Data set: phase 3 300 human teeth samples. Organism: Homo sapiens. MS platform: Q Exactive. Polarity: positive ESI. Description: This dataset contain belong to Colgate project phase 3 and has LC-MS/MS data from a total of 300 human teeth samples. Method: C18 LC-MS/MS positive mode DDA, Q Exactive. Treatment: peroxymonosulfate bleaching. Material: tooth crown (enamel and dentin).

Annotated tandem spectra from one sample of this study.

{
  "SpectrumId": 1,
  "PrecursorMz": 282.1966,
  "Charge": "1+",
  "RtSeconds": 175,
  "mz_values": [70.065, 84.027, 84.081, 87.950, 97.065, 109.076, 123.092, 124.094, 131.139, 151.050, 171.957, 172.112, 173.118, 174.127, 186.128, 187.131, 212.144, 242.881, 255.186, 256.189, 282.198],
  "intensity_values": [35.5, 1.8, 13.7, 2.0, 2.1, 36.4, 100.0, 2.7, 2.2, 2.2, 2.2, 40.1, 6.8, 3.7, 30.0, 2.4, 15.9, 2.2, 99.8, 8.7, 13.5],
  "ion": ["C4H8N+", "", "C5H10N+", "", "", "C6H9N2+", "", "", "", "", "", "C12H14N+", "", "", "C13H16N+ (C5H8N2 lost)", "", "C15H18N+ (C3H6N2 lost)", "", "C17H23N2+ (HCN lost)", "", "C18H24N3+ (precursor)"]
}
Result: Ion formula C18H24N3+; adduct and structure open.

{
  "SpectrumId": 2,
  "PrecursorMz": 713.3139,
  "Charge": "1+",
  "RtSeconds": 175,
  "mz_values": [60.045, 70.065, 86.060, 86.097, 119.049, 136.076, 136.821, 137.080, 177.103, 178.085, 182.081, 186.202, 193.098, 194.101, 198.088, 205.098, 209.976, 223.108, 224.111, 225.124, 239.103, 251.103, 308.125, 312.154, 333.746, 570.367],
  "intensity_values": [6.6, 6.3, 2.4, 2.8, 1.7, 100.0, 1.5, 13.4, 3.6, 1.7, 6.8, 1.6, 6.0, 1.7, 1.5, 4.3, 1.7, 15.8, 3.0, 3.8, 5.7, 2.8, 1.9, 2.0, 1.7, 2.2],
  "ion": ["C2H6NO+", "C4H8N+", "", "", "", "C8H10NO+", "", "", "", "", "C9H12NO3+", "", "C10H13N2O2+", "", "", "C11H13N2O2+", "", "C11H15N2O3+", "", "", "C11H15N2O4+", "", "", "", "", ""]
}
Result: Ion formula C34H45N6O11+; adduct and structure open. Likely class: Polypeptides.

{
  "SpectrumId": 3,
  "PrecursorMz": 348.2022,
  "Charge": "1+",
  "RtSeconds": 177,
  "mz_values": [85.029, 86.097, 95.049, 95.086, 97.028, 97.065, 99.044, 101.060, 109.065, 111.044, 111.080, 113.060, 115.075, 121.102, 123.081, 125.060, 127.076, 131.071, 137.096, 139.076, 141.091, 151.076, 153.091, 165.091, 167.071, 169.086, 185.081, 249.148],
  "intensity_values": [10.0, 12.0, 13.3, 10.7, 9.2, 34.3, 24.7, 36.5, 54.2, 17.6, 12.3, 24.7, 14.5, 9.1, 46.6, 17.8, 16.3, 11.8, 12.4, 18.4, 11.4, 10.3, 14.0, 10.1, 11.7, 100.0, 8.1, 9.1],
  "ion": ["C4H5O2+", "", "C6H7O+", "C7H11+", "C5H5O2+", "C6H9O+", "C5H7O2+", "C5H9O2+", "C7H9O+", "C6H7O2+", "C7H11O+", "C6H9O2+", "C6H11O2+", "C9H13+", "", "C7H9O2+", "C7H11O2+", "C6H11O3+", "C9H13O+", "C8H11O2+", "C8H13O2+", "C9H11O2+", "C9H13O2+", "C10H13O2+", "C9H11O3+", "C9H13O3+", "C9H13O4+", ""]
}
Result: Ion formula probably C16H30NO7+.

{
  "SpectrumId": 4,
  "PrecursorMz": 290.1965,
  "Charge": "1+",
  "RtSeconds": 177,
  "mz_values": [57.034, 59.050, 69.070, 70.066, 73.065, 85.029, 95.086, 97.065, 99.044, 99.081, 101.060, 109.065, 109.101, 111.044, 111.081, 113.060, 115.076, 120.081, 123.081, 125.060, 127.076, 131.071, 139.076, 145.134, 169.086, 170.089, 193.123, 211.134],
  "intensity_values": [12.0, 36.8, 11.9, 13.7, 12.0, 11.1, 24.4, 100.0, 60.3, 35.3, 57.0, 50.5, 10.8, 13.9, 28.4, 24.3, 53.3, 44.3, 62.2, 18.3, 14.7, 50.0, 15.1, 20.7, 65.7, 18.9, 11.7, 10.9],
  "ion": ["C3H5O+", "C3H7O+", "C5H9+", "", "C4H9O+", "C4H5O2+", "C7H11+", "C6H9O+", "C5H7O2+", "C6H11O+", "C5H9O2+", "C7H9O+", "C8H13+", "C6H7O2+", "C7H11O+", "C6H9O2+", "C6H11O2+", "", "", "C7H9O2+", "C7H11O2+", "C6H11O3+", "C8H11O2+", "", "", "", "C12H17O2+ (C2H11NO3 lost)", "C12H19O3+ (C2H9NO2 lost)"]
}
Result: Ion formula C14H28NO5+; adduct and structure open.

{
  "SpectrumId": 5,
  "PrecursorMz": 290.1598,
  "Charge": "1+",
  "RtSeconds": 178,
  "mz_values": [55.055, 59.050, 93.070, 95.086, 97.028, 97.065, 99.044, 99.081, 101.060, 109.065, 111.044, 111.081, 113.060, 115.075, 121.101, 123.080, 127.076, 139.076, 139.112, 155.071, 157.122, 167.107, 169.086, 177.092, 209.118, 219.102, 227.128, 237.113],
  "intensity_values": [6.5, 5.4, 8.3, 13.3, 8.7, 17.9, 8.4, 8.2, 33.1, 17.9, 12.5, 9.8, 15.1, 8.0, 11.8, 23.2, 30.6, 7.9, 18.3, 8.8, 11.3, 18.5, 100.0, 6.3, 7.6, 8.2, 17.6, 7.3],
  "ion": ["C4H7+", "C3H7O+", "C7H9+", "C7H11+", "C5H5O2+", "C6H9O+", "C5H7O2+", "C6H11O+", "C5H9O2+", "C7H9O+", "C6H7O2+", "C7H11O+", "C6H9O2+", "C6H11O2+", "C9H13+", "", "C7H11O2+", "C8H11O2+", "C9H15O+", "C8H11O3+", "C9H17O2+", "C10H15O2+", "C9H13O3+", "C11H13O2+", "C12H17O3+ (CH7NO3 lost)", "C13H15O3+ (H9NO3 lost)", "C12H19O4+ (CH5NO2 lost)", "C13H17O4+ (2 H2O + NH3 lost)"]
}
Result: Ion formula C13H24NO6+; adduct and structure open.

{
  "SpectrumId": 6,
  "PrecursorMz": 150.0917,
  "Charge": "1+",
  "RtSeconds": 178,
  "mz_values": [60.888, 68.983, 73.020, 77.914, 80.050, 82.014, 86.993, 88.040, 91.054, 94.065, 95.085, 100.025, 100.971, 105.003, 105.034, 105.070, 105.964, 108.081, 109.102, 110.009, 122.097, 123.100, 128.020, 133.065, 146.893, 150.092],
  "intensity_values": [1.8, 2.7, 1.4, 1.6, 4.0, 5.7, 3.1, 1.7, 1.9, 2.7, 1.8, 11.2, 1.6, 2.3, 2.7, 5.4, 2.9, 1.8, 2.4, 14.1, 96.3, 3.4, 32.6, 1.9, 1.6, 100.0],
  "ion": ["", "", "", "", "C5H6N+ (C4H6O lost)", "", "", "", "", "", "", "", "", "", "", "C8H9+ (CH3NO lost)", "", "", "", "", "C8H12N+ (CO lost)", "", "", "", "", "C9H12NO+ (precursor)"]
}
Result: Ion formula C9H12NO+; adduct and structure open.

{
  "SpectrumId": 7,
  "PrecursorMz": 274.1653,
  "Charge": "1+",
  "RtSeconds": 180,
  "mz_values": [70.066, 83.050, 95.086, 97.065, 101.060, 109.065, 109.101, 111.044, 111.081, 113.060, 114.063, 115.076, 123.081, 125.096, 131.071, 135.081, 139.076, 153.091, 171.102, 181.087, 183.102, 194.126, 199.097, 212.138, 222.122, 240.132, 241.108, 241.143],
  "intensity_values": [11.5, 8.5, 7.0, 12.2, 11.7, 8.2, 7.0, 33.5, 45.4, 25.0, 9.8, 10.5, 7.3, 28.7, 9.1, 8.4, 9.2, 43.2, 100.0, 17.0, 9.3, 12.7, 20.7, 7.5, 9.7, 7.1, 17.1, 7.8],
  "ion": ["", "C5H7O+", "C7H11+", "C6H9O+", "C5H9O2+", "C7H9O+", "C8H13+", "C6H7O2+", "C7H11O+", "C6H9O2+", "", "C6H11O2+", "", "C8H13O+", "C6H11O3+", "C9H11O+", "C8H11O2+", "C9H13O2+", "C9H15O3+", "C10H13O3+ (C3H11NO2 lost)", "C10H15O3+ (C3H9NO2 lost)", "", "C10H15O4+ (C3H9NO lost)", "", "", "", "", ""]
}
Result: C13H24NO5+; most likely C13H20O5 as [M+NH4]+. No structure assigned.

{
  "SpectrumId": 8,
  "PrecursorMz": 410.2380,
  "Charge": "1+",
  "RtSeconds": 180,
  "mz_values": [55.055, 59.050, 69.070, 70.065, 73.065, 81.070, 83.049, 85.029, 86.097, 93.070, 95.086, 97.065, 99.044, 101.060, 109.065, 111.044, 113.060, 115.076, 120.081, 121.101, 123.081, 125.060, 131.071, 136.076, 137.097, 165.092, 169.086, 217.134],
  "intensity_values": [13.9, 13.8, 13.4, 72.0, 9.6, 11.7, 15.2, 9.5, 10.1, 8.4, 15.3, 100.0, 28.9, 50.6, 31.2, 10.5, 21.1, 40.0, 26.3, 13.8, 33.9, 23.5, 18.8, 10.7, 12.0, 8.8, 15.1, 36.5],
  "ion": ["C4H7+", "C3H7O+", "C5H9+", "", "C4H9O+", "C6H9+", "C5H7O+", "C4H5O2+", "", "C7H9+", "C7H11+", "C6H9O+", "C5H7O2+", "C5H9O2+", "C7H9O+", "C6H7O2+", "C6H9O2+", "C6H11O2+", "", "C9H13+", "", "C7H9O2+", "C6H11O3+", "", "C9H13O+", "C10H13O2+", "C9H13O3+", ""]
}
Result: Ion formula C18H36NO9+; adduct and structure open.

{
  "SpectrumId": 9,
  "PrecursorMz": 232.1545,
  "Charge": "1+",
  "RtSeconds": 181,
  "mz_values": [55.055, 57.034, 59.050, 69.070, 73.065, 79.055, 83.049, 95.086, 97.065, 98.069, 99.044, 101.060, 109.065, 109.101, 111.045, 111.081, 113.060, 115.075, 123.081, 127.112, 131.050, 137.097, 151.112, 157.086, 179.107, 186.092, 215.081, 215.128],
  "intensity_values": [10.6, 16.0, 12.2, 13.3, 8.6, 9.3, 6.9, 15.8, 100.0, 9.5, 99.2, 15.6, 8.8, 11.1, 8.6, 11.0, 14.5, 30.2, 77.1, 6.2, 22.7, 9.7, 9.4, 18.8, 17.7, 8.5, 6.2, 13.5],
  "ion": ["C4H7+", "C3H5O+", "C3H7O+", "C5H9+", "C4H9O+", "C6H7+", "C5H7O+", "C7H11+", "C6H9O+", "", "C5H7O2+", "C5H9O2+", "C7H9O+", "C8H13+", "C6H7O2+", "C7H11O+", "C6H9O2+", "C6H11O2+", "", "C8H15O+", "", "C9H13O+ (C2H9NO3 lost)", "C10H15O+ (CH7NO3 lost)", "C8H13O3+ (C3H9NO lost)", "C11H15O2+ (2 H2O + NH3 lost)", "", "", "C11H19O4+ (NH3 lost)"]
}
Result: Ion formula C11H22NO4+; adduct and structure open.

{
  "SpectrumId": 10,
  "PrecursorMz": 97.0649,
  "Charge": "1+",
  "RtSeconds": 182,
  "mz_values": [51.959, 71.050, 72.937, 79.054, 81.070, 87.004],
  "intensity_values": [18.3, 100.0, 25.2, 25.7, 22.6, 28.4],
  "ion": ["", "C4H7O+ (C2H2 lost)", "", "C6H7+ (H2O lost)", "", ""]
}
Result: Ion formula C6H9O+; adduct and structure open.

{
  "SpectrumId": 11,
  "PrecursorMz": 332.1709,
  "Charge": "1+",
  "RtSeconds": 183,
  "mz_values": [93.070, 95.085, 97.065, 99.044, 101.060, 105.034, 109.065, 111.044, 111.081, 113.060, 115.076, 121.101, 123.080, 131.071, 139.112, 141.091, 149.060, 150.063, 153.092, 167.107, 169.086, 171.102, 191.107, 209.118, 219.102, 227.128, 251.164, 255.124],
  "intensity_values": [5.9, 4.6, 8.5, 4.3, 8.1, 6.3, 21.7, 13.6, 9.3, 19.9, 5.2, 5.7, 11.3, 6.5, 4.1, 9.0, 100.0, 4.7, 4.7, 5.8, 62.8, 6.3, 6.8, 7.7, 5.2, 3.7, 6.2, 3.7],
  "ion": ["C7H9+", "C7H11+", "C6H9O+", "C5H7O2+", "C5H9O2+", "C7H5O+", "C7H9O+", "C6H7O2+", "C7H11O+", "C6H9O2+", "C6H11O2+", "C9H13+", "", "C6H11O3+", "C9H15O+", "C8H13O2+", "C9H9O2+", "", "C9H13O2+", "C10H15O2+", "C9H13O3+", "C9H15O3+", "C12H15O2+", "C12H17O3+", "C13H15O3+", "", "", ""]
}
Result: C15H26NO7+; most likely C15H22O7 as [M+NH4]+. No structure assigned.

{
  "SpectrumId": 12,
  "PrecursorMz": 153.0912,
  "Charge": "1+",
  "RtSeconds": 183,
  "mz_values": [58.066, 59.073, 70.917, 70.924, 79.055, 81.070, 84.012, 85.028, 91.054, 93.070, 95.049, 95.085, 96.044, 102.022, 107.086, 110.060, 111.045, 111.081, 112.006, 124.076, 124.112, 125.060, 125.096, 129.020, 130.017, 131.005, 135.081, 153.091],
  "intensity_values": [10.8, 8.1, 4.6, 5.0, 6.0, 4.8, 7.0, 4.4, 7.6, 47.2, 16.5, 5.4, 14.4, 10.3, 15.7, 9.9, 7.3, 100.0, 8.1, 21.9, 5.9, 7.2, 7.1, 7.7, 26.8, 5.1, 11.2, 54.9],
  "ion": ["", "", "", "", "C6H7+ (C3H6O2 lost)", "C6H9+ (C3H4O2 lost)", "", "C4H5O2+ (C5H8 lost)", "C7H7+ (C2H6O2 lost)", "C7H9+ (C2H4O2 lost)", "C6H7O+ (C3H6O lost)", "C7H11+ (C2H2O2 lost)", "", "", "C8H11+ (CH2O2 lost)", "", "C6H7O2+ (C3H6 lost)", "C7H11O+ (C2H2O lost)", "", "", "", "C7H9O2+ (C2H4 lost)", "C8H13O+ (CO lost)", "", "", "", "C9H11O+ (H2O lost)", "C9H13O2+ (precursor)"]
}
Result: Ion formula C9H13O2+; adduct and structure open.

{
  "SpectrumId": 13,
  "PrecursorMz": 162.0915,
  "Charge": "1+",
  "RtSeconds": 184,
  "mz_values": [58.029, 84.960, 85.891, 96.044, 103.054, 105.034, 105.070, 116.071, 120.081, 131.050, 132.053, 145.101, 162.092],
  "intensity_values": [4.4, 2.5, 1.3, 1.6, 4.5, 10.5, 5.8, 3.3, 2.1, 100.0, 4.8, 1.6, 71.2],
  "ion": ["C2H4NO+", "", "", "", "C8H7+ (C2H5NO lost)", "C7H5O+ (C3H7N lost)", "C8H9+ (C2H3NO lost)", "", "", "C9H7O+ (CH5N lost)", "", "", "C10H12NO+ (precursor)"]
}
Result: Ion formula C10H12NO+; adduct and structure open.

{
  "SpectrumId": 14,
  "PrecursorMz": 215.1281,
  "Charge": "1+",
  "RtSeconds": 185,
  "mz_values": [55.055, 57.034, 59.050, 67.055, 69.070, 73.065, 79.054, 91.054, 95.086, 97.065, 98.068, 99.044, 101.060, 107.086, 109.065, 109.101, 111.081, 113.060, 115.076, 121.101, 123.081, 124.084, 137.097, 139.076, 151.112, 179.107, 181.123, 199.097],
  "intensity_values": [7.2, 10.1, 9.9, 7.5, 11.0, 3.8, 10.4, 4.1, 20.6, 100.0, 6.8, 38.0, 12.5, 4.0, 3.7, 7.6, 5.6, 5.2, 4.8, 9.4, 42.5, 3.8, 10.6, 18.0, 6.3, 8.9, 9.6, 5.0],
  "ion": ["C4H7+", "C3H5O+", "C3H7O+", "C5H7+", "C5H9+", "", "C6H7+", "C7H7+", "C7H11+", "C6H9O+", "", "C5H7O2+", "C5H9O2+", "C8H11+", "", "C8H13+", "C7H11O+", "C6H9O2+", "C6H11O2+", "C9H13+ (C2H6O4 lost)", "", "", "C9H13O+ (C2H6O3 lost)", "C8H11O2+ (C3H8O2 lost)", "C10H15O+ (CH2O2 + H2O lost)", "C11H15O2+ (2 H2O lost)", "", "C10H15O4+ (CH4 lost)"]
}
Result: C11H19O4+; most likely C11H18O4 as [M+H]+. No structure assigned.

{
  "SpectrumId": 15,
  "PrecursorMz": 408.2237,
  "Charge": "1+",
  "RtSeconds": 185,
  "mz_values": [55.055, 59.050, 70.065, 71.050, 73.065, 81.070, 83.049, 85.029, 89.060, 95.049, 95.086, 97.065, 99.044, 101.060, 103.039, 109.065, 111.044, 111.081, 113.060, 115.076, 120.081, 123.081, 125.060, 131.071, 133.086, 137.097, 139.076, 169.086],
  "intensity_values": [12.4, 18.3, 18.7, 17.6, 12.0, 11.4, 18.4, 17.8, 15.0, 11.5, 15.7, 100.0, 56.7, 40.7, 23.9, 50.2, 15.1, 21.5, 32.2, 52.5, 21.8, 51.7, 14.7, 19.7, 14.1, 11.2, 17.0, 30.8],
  "ion": ["C4H7+", "C3H7O+", "", "C4H7O+", "C4H9O+", "C6H9+", "C5H7O+", "C4H5O2+", "C4H9O2+", "C6H7O+", "C7H11+", "C6H9O+", "C5H7O2+", "C5H9O2+", "C4H7O3+", "C7H9O+", "C6H7O2+", "C7H11O+", "C6H9O2+", "C6H11O2+", "", "", "C7H9O2+", "C6H11O3+", "C6H13O3+", "C9H13O+", "C8H11O2+", "C9H13O3+"]
}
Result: Ion formula C18H34NO9+; adduct and structure open.

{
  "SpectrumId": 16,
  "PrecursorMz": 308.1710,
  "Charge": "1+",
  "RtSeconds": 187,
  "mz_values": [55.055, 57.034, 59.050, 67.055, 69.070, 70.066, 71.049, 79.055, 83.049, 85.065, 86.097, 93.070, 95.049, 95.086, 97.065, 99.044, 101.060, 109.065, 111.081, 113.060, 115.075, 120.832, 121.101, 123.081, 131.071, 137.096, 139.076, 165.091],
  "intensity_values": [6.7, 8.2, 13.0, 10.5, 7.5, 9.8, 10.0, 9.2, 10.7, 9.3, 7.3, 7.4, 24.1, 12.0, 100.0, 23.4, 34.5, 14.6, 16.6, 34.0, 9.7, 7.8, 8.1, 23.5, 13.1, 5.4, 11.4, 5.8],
  "ion": ["C4H7+", "C3H5O+", "C3H7O+", "C5H7+", "C5H9+", "", "C4H7O+", "C6H7+", "C5H7O+", "C5H9O+", "", "C7H9+", "C6H7O+", "C7H11+", "C6H9O+", "C5H7O2+", "C5H9O2+", "C7H9O+", "C7H11O+", "C6H9O2+", "C6H11O2+", "", "C9H13+", "", "C6H11O3+", "C9H13O+", "C8H11O2+", "C10H13O2+"]
}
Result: C13H26NO7+; most likely C13H22O7 as [M+NH4]+. No structure assigned.

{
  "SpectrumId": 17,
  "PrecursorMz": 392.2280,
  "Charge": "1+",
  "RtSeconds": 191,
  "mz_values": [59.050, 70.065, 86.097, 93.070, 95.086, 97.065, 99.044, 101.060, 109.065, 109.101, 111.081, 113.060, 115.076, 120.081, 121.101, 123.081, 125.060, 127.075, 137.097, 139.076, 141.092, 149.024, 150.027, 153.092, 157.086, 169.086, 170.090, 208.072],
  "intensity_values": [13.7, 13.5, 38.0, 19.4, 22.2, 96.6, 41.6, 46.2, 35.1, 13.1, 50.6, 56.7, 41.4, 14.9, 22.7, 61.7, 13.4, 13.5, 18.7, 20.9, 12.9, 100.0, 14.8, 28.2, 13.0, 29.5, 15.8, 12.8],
  "ion": ["C3H7O+", "", "", "C7H9+", "C7H11+", "C6H9O+", "C5H7O2+", "C5H9O2+", "C7H9O+", "C8H13+", "C7H11O+", "C6H9O2+", "C6H11O2+", "", "C9H13+", "", "C7H9O2+", "C7H11O2+", "C9H13O+", "C8H11O2+", "C8H13O2+", "C8H5O3+", "", "C9H13O2+", "C8H13O3+", "C9H13O3+", "", ""]
}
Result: Ion formula C18H34NO8+; adduct and structure open.

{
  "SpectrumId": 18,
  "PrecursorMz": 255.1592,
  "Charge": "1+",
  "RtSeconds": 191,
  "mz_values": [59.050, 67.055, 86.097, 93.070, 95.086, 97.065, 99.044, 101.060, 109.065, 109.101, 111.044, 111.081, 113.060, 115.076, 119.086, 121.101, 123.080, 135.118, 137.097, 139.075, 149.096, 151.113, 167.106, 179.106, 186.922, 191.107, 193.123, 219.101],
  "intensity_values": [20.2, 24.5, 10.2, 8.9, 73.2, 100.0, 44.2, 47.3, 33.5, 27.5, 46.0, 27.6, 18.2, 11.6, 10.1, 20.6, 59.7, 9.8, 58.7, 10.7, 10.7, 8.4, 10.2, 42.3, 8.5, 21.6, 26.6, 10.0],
  "ion": ["C3H7O+", "C5H7+", "", "C7H9+", "C7H11+", "C6H9O+", "C5H7O2+", "C5H9O2+", "C7H9O+", "C8H13+", "C6H7O2+", "C7H11O+", "C6H9O2+", "C6H11O2+", "C9H11+", "C9H13+", "", "C10H15+", "C9H13O+", "C8H11O2+", "C10H13O+", "C10H15O+", "C10H15O2+ (C4H8O2 lost)", "C11H15O2+ (C3H8O2 lost)", "", "C12H15O2+ (C2H8O2 lost)", "C12H17O2+ (C2H6O2 lost)", ""]
}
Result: Formula only (level 4): ion C14H23O4+; adduct uncertain.

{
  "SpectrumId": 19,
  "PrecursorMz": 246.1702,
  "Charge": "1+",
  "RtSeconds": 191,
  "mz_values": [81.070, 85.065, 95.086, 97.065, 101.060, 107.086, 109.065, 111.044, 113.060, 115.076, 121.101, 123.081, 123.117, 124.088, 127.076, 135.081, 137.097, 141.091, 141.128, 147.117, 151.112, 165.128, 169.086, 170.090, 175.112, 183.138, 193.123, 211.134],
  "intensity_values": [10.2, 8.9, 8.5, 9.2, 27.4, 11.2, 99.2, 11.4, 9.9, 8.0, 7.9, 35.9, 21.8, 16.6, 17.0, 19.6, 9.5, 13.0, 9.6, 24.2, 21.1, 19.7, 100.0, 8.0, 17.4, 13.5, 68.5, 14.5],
  "ion": ["C6H9+", "C5H9O+", "C7H11+", "C6H9O+", "C5H9O2+", "C8H11+", "C7H9O+", "C6H7O2+", "C6H9O2+", "C6H11O2+", "C9H13+", "", "C9H15+", "", "C7H11O2+", "C9H11O+", "C9H13O+", "C8H13O2+", "C9H17O+", "C11H15+ (CH9NO4 lost)", "C10H15O+ (C2H9NO3 lost)", "C11H17O+ (CH7NO3 lost)", "C9H13O3+ (C3H11NO lost)", "", "C12H15O+ (H9NO3 lost)", "C11H19O2+ (CH5NO2 lost)", "C12H17O2+ (2 H2O + NH3 lost)", "C12H19O3+ (H2O + NH3 lost)"]
}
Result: Ion formula C12H24NO4+; adduct and structure open.

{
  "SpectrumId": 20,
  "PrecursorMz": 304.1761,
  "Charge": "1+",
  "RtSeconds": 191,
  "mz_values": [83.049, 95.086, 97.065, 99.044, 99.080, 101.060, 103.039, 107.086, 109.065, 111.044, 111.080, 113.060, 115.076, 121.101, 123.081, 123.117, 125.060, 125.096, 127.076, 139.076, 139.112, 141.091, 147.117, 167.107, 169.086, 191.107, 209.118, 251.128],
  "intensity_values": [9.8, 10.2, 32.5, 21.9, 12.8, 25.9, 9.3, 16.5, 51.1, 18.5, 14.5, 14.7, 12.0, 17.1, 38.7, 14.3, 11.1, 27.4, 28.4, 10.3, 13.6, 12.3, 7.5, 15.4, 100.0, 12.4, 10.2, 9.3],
  "ion": ["C5H7O+", "C7H11+", "C6H9O+", "C5H7O2+", "C6H11O+", "C5H9O2+", "C4H7O3+", "C8H11+", "C7H9O+", "C6H7O2+", "C7H11O+", "C6H9O2+", "C6H11O2+", "C9H13+", "", "C9H15+", "C7H9O2+", "C8H13O+", "C7H11O2+", "C8H11O2+", "C9H15O+", "C8H13O2+", "C11H15+", "C10H15O2+", "C9H13O3+", "C12H15O2+", "C12H17O3+ (C2H9NO3 lost)", "C14H19O4+ (2 H2O + NH3 lost)"]
}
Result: C14H26NO6+; most likely C14H22O6 as [M+NH4]+. No structure assigned.

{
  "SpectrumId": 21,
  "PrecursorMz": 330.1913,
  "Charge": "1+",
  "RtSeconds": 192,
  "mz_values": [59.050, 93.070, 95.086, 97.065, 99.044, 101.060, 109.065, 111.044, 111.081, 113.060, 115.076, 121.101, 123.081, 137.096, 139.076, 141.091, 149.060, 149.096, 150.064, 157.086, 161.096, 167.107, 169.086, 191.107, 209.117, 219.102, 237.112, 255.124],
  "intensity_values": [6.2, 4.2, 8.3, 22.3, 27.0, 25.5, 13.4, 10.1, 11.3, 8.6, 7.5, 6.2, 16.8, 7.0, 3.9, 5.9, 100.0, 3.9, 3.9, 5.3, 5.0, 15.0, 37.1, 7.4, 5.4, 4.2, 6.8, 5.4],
  "ion": ["C3H7O+", "C7H9+", "C7H11+", "C6H9O+", "C5H7O2+", "C5H9O2+", "C7H9O+", "C6H7O2+", "C7H11O+", "C6H9O2+", "C6H11O2+", "C9H13+", "", "C9H13O+", "", "C8H13O2+", "C9H9O2+", "", "", "C8H13O3+", "C11H13O+", "C10H15O2+", "C9H13O3+", "", "C12H17O3+", "C13H15O3+", "C13H17O4+ (C3H11NO2 lost)", "C13H19O5+ (C3H9NO lost)"]
}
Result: C16H28NO6+; most likely C16H24O6 as [M+NH4]+. No structure assigned.
Chance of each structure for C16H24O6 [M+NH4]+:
  2-[2-[2-(2-methoxyethoxy)ethoxy]ethoxy]ethyl benzoate, COCCOCCOCCOCCOC(=O)c1ccccc1 (0.47)
  something else (0.53)

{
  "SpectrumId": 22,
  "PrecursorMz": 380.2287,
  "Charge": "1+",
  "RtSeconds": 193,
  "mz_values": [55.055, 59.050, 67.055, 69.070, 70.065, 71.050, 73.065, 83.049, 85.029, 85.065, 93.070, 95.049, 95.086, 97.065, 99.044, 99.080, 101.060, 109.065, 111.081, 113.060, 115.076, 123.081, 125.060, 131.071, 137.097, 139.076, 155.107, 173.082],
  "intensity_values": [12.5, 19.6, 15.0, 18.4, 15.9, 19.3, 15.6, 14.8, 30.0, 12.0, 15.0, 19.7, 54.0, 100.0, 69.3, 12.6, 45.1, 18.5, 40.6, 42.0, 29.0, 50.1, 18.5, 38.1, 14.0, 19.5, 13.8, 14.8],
  "ion": ["C4H7+", "C3H7O+", "C5H7+", "C5H9+", "", "C4H7O+", "C4H9O+", "C5H7O+", "C4H5O2+", "C5H9O+", "C7H9+", "C6H7O+", "C7H11+", "C6H9O+", "C5H7O2+", "C6H11O+", "C5H9O2+", "C7H9O+", "C7H11O+", "C6H9O2+", "C6H11O2+", "", "C7H9O2+", "C6H11O3+", "C9H13O+", "C8H11O2+", "C9H15O2+", "C8H13O4+"]
}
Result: C17H34NO8+; most likely C17H30O8 as [M+NH4]+. No structure assigned.
